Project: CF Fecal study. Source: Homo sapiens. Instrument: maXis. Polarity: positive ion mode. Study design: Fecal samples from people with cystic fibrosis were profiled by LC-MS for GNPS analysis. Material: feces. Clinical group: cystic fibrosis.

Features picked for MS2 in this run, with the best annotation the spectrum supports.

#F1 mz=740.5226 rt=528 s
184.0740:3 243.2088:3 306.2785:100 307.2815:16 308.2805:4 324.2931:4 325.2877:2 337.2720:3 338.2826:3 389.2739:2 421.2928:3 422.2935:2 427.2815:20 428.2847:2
[M+H]+ of C41H74NO8P: LNAPE 18:2/N-18:2, CCCCCC=CCC=CCCCCCCCC(=O)NCCOP(=O)(O)OCC(O)COC(=O)CCCCCCCC=CCC=CCCCCC, or an isomer much like it. Likely class: Glycerophospholipids. Estimated probability 0.93.
Peaks: 427.2815 = C20H44O7P+ | 306.2785 = C20H36NO+
Candidates for C41H74NO8P [M+H]+, with the chance of each: LNAPE 18:2/N-18:2, CCCCCC=CCC=CCCCCCCCC(=O)NCCOP(=O)(O)OCC(O)COC(=O)CCCCCCCC=CCC=CCCCCC (48%) | CCCCCC=CCC=CCCCCCCCC(=O)N(CCOP(=O)(O)OCC(O)CO)C(=O)CCCCCCCC=CCC=CCCCCC (3%) | not listed (49%)

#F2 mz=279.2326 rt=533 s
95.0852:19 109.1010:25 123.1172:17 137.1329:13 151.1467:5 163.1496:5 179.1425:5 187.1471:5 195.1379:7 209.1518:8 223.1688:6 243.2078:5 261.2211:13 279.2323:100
The ion is C18H31O2+. Estimated probability 1.00.
Peaks: 279.2323 = precursor | 261.2211 = C18H29O+ (H2O lost) | 223.1688 = C14H23O2+ (C4H8 lost) | 195.1379 = C12H19O2+ (C6H12 lost) | 179.1425 = C12H19O+ | 137.1329 = C10H17+ | 123.1172 = C9H15+ | 109.1010 = C8H13+ | 95.0852 = C7H11+

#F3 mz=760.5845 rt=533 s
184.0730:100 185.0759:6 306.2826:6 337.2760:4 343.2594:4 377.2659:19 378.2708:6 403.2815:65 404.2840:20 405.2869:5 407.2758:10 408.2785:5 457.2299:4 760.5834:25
Lipid: PC 34:1 (C42H82NO8P, [M+H]+). Only the total of carbons and double bonds is known.
Peaks: 760.5834 = precursor | 407.2758 = C24H39O5+ | 403.2815 = C25H39O4+ | 377.2659 = C23H37O4+ | 184.0730 = C5H15NO4P+

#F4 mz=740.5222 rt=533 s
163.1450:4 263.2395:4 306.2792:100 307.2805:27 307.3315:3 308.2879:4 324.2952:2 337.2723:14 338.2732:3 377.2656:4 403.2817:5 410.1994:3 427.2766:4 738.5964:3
[M+H]+ of C41H74NO8P: LNAPE 18:2/N-18:2, CCCCCC=CCC=CCCCCCCCC(=O)NCCOP(=O)(O)OCC(O)COC(=O)CCCCCCCC=CCC=CCCCCC, or an isomer much like it. Likely class: Glycerophospholipids. Estimated probability 0.95.
Peaks: 403.2817 = C25H39O4+ | 337.2723 = C21H37O3+ | 306.2792 = C20H36NO+
Candidates for C41H74NO8P [M+H]+, with the chance of each: LNAPE 18:2/N-18:2, CCCCCC=CCC=CCCCCCCCC(=O)NCCOP(=O)(O)OCC(O)COC(=O)CCCCCCCC=CCC=CCCCCC (36%) | not listed (64%)

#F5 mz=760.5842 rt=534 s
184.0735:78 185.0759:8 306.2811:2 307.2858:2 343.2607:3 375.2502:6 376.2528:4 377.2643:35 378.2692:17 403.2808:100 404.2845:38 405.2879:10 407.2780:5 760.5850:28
phosphatidylcholine; PC 34:1; C42H82NO8P; [M+H]+.
Peaks: 760.5850 = precursor | 407.2780 = C24H39O5+ | 375.2502 = C23H35O4+ | 184.0735 = C5H15NO4P+

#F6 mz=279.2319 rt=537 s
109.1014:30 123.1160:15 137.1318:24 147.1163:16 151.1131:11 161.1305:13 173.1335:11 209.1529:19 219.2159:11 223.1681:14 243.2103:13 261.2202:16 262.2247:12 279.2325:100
The ion is C18H31O2+. Estimated probability 1.00.
Peaks: 279.2325 = precursor | 261.2202 = C18H29O+ (H2O lost) | 243.2103 = C18H27+ (2 H2O lost) | 223.1681 = C14H23O2+ (C4H8 lost) | 209.1529 = C13H21O2+ (C5H10 lost) | 147.1163 = C11H15+ | 137.1318 = C10H17+ | 123.1160 = C9H15+ | 109.1014 = C8H13+

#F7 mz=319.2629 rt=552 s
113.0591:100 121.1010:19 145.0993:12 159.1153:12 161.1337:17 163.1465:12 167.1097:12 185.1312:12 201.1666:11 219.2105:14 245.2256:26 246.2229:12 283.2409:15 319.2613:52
The ion is C21H35O2+. Estimated probability 0.99.
Peaks: 319.2613 = precursor | 283.2409 = C21H31+ (2 H2O lost) | 245.2256 = C18H29+ (C3H6O2 lost) | 219.2105 = C16H27+ | 121.1010 = C9H13+ | 113.0591 = C6H9O2+
Candidates for C21H34O2 [M+H]+, with the chance of each: 3alpha-hydroxy-5alpha-pregnan-20-one, CC(=O)C1CCC2C3CCC4CC(O)CCC4(C)C3CCC12C (27%) | 5alpha-pregnan-20beta-ol-3-one, CC(O)C1CCC2C3CCC4CC(=O)CCC4(C)C3CCC12C (6%) | CC1CC(=O)CC2CCC3C(CCC4(C)C3CCC4(C)O)C12C (5%) | not listed (62%)

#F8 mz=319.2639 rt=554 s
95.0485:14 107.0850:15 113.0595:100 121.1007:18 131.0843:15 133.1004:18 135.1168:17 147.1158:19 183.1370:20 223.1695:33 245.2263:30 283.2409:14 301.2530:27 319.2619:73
The ion is C21H35O2+. Estimated probability 0.98.
Peaks: 319.2619 = precursor | 301.2530 = C21H33O+ (H2O lost) | 283.2409 = C21H31+ (2 H2O lost) | 245.2263 = C18H29+ (C3H6O2 lost) | 223.1695 = C14H23O2+ (C7H12 lost) | 183.1370 = C11H19O2+ | 147.1158 = C11H15+ | 135.1168 = C10H15+ | 133.1004 = C10H13+ | 131.0843 = C10H11+ | 121.1007 = C9H13+ | 113.0595 = C6H9O2+ | 107.0850 = C8H11+ | 95.0485 = C6H7O+

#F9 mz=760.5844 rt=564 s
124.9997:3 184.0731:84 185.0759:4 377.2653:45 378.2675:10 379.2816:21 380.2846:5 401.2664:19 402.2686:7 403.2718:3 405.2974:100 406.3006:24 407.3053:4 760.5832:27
phosphatidylcholine; PC 34:1; C42H82NO8P; [M+H]+. Only the total of carbons and double bonds is known.
Peaks: 760.5832 = precursor | 405.2974 = C25H41O4+ | 379.2816 = C23H39O4+ | 184.0731 = C5H15NO4P+

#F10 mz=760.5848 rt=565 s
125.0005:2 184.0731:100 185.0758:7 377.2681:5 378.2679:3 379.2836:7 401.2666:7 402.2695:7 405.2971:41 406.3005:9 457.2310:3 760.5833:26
PC 34:1, C42H82NO8P, [M+H]+; phosphatidylcholine by its class-specific fragments.
Peaks: 760.5833 = precursor | 405.2971 = C25H41O4+ | 379.2836 = C23H39O4+ | 377.2681 = C23H37O4+ | 184.0731 = C5H15NO4P+

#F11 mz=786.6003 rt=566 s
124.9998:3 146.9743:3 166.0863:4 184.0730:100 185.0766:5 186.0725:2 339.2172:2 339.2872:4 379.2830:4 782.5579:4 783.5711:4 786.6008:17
Fragments are those of a phosphatidylcholine. Mass fits PC 36:2, C44H84NO8P, as [M+H]+.
Peaks: 786.6008 = precursor | 339.2872 = C21H39O3+ | 184.0730 = C5H15NO4P+

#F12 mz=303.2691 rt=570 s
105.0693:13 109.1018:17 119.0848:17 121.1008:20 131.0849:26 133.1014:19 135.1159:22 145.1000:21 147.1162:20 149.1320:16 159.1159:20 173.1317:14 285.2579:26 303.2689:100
The ion is C21H35O+. Estimated probability 0.98.
Peaks: 303.2689 = precursor | 285.2579 = C21H33+ (H2O lost) | 173.1317 = C13H17+ | 159.1159 = C12H15+ | 149.1320 = C11H17+ | 147.1162 = C11H15+ | 145.1000 = C11H13+ | 135.1159 = C10H15+ | 133.1014 = C10H13+ | 131.0849 = C10H11+ | 121.1008 = C9H13+ | 119.0848 = C9H11+ | 109.1018 = C8H13+ | 105.0693 = C8H9+

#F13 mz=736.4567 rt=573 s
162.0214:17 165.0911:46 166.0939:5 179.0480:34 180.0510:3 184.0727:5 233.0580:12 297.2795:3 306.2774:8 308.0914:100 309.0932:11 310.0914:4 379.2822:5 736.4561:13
The ion is C39H66N3O8S+. Estimated probability 0.90.
Peaks: 736.4561 = precursor | 379.2822 = C23H39O4+ | 310.0914 = C14H16NO7+ | 306.2774 = C20H36NO+ | 165.0911 = C10H13O2+ | 162.0214 = C5H8NO3S+

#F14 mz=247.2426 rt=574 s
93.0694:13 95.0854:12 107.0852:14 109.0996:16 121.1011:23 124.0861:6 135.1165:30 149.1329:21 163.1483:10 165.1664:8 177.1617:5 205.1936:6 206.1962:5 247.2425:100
The ion is C18H31+. Estimated probability 1.00.
Peaks: 247.2425 = precursor | 205.1936 = C15H25+ (C3H6 lost) | 163.1483 = C12H19+ (C6H12 lost) | 149.1329 = C11H17+ (C7H14 lost) | 135.1165 = C10H15+ | 121.1011 = C9H13+ | 107.0852 = C8H11+ | 95.0854 = C7H11+ | 93.0694 = C7H9+

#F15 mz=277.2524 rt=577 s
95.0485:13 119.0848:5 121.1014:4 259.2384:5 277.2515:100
The ion is C19H33O+. Estimated probability 0.99.
Peaks: 277.2515 = precursor | 121.1014 = C9H13+ | 119.0848 = C9H11+ | 95.0485 = C6H7O+

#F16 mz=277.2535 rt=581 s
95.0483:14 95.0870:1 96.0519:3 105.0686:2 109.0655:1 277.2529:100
The ion is C19H33O+. Estimated probability 0.99.
Peaks: 277.2529 = precursor | 109.0655 = C7H9O+ | 95.0483 = C6H7O+
Candidates for C19H32O [M+H]+, with the chance of each: 2-pentadec-14-enylfuran, C=CCCCCCCCCCCCCCc1ccco1 (11%) | not listed (89%)

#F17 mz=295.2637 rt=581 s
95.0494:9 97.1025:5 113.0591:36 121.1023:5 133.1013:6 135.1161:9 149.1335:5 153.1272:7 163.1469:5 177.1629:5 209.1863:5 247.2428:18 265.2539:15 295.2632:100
The ion is C19H35O2+. Estimated probability 0.99.
Peaks: 295.2632 = precursor | 247.2428 = C18H31+ (CH4O2 lost) | 177.1629 = C13H21+ | 163.1469 = C12H19+ | 153.1272 = C10H17O+ | 135.1161 = C10H15+ | 133.1013 = C10H13+ | 113.0591 = C6H9O2+ | 95.0494 = C6H7O+

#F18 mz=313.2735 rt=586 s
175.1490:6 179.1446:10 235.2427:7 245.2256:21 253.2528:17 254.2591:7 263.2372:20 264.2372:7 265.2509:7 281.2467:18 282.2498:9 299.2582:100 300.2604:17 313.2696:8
Ion C19H37O3+, likely [M+H]+ of C19H36O3; structure open. Likely class: Fatty Acyls. Estimated probability 0.91.
Peaks: 313.2696 = precursor | 299.2582 = C18H35O3+ (CH2 lost) | 281.2467 = C18H33O2+ (CH4O lost) | 265.2509 = C18H33O+ (CH4O2 lost) | 263.2372 = C18H31O+ (CH6O2 lost) | 253.2528 = C17H33O+ (C2H4O2 lost) | 245.2256 = C18H29+ (CH8O3 lost) | 235.2427 = C17H31+ (C2H6O3 lost)
Candidates for C19H36O3 [M+H]+, with the chance of each: Methyl 10-oxooctadecanoate, CCCCCCCCC(=O)CCCCCCCCC(=O)OC (44%) | not listed (56%)

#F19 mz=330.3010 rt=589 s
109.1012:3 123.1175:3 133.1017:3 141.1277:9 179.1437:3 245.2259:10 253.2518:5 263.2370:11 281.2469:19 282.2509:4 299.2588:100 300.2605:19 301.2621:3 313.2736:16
Ion C19H40NO3+, likely [M+NH4]+ of C19H36O3; structure open. Likely class: Fatty Acyls. Estimated probability 0.96.
Peaks: 313.2736 = C19H37O3+ (NH3 lost) | 299.2588 = C18H35O3+ (CH5N lost) | 281.2469 = C18H33O2+ (CH7NO lost) | 263.2370 = C18H31O+ (CH9NO2 lost) | 253.2518 = C17H33O+ (C2H7NO2 lost) | 245.2259 = C18H29+ (CH11NO3 lost) | 141.1277 = C9H17O+
Candidates for C19H36O3 [M+NH4]+, with the chance of each: Methyl 10-oxooctadecanoate, CCCCCCCCC(=O)CCCCCCCCC(=O)OC (26%) | Methyl 12-oxooctadecanoate, CCCCCCC(=O)CCCCCCCCCCC(=O)OC (5%) | Methyl 9-oxooctadecanoate, CCCCCCCCCC(=O)CCCCCCCC(=O)OC (3%) | not listed (66%)

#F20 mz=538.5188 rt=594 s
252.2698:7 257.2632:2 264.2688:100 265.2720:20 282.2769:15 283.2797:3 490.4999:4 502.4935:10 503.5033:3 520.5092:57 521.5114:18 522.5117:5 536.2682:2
Cer 18:1;O2/16:0, C34H67NO3, [M+H]+; ceramide by its class-specific fragments.
Peaks: 520.5092 = C34H66NO2+ (H2O lost) | 282.2769 = C18H36NO+ | 264.2688 = C18H34N+

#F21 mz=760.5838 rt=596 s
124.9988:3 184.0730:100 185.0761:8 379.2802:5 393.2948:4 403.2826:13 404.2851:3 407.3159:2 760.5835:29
PC 34:1, C42H82NO8P, [M+H]+; phosphatidylcholine by its class-specific fragments.
Peaks: 760.5835 = precursor | 403.2826 = C25H39O4+ | 184.0730 = C5H15NO4P+

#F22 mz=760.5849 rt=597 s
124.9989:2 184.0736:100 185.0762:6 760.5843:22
Fragments are those of a phosphatidylcholine. Mass fits PC 34:1, C42H82NO8P, as [M+H]+.
Peaks: 760.5843 = precursor | 184.0736 = C5H15NO4P+

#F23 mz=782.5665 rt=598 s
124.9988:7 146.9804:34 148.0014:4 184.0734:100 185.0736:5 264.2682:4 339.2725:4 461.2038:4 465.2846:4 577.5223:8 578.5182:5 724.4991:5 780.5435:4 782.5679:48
The ion is C42H82NNaO8P+. Likely class: Glycerophospholipids. Estimated probability 0.97.

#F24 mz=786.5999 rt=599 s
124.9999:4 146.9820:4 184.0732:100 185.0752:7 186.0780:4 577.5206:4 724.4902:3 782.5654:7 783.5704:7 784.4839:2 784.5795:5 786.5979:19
The ion is C44H85NO8P+. Likely class: Glycerophospholipids. Estimated probability 1.00.
Peaks: 786.5979 = precursor | 184.0732 = C5H15NO4P+

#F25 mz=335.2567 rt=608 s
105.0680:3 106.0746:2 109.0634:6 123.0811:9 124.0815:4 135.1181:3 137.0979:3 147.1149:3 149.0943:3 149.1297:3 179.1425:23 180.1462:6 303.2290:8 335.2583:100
Unassigned.

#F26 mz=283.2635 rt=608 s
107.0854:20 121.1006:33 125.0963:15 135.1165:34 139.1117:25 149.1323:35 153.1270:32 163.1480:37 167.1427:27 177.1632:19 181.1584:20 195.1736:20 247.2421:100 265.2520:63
The ion is C18H35O2+. Estimated probability 1.00.
Peaks: 265.2520 = C18H33O+ (H2O lost) | 247.2421 = C18H31+ (2 H2O lost) | 195.1736 = C13H23O+ (C5H12O lost) | 181.1584 = C12H21O+ | 167.1427 = C11H19O+ | 153.1270 = C10H17O+ | 149.1323 = C11H17+ | 139.1117 = C9H15O+ | 135.1165 = C10H15+ | 125.0963 = C8H13O+ | 121.1006 = C9H13+ | 107.0854 = C8H11+

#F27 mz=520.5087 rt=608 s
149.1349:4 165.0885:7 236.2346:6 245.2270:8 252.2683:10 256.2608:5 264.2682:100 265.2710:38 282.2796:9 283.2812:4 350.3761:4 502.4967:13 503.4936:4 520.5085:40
Level 3: Cer 18:1;O2/16:0 | C34H67NO3 | [M+H-H2O]+.
Peaks: 520.5085 = precursor | 502.4967 = C34H64NO+ (H2O lost) | 350.3761 = C24H48N+ | 282.2796 = C18H36NO+ | 264.2682 = C18H34N+ | 252.2683 = C17H34N+ | 245.2270 = C18H29+

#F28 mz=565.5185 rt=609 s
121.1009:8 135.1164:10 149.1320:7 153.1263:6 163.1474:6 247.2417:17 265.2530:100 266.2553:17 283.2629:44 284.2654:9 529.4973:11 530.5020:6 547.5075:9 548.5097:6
The ion is C36H69O4+. Likely class: Fatty Acyls. Estimated probability 1.00.
Peaks: 547.5075 = C36H67O3+ (H2O lost) | 529.4973 = C36H65O2+ (2 H2O lost) | 283.2629 = C18H35O2+ | 265.2530 = C18H33O+ | 247.2417 = C18H31+ | 163.1474 = C12H19+ | 153.1263 = C10H17O+ | 149.1320 = C11H17+ | 135.1164 = C10H15+ | 121.1009 = C9H13+

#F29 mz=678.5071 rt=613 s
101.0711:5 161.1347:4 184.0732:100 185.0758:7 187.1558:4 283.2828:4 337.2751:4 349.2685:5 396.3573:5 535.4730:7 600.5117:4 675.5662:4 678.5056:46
PC 28:0, C36H72NO8P, [M+H]+; phosphatidylcholine by its class-specific fragments.
Peaks: 678.5056 = precursor | 535.4730 = C34H63O4+ | 184.0732 = C5H15NO4P+

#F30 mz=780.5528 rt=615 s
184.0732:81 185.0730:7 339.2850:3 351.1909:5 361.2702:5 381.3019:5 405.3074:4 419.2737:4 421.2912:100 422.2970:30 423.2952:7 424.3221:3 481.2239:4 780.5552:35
Level 3: PC 36:5 | C44H78NO8P | [M+H]+.
Peaks: 780.5552 = precursor | 351.1909 = C16H32O6P+ | 184.0732 = C5H15NO4P+
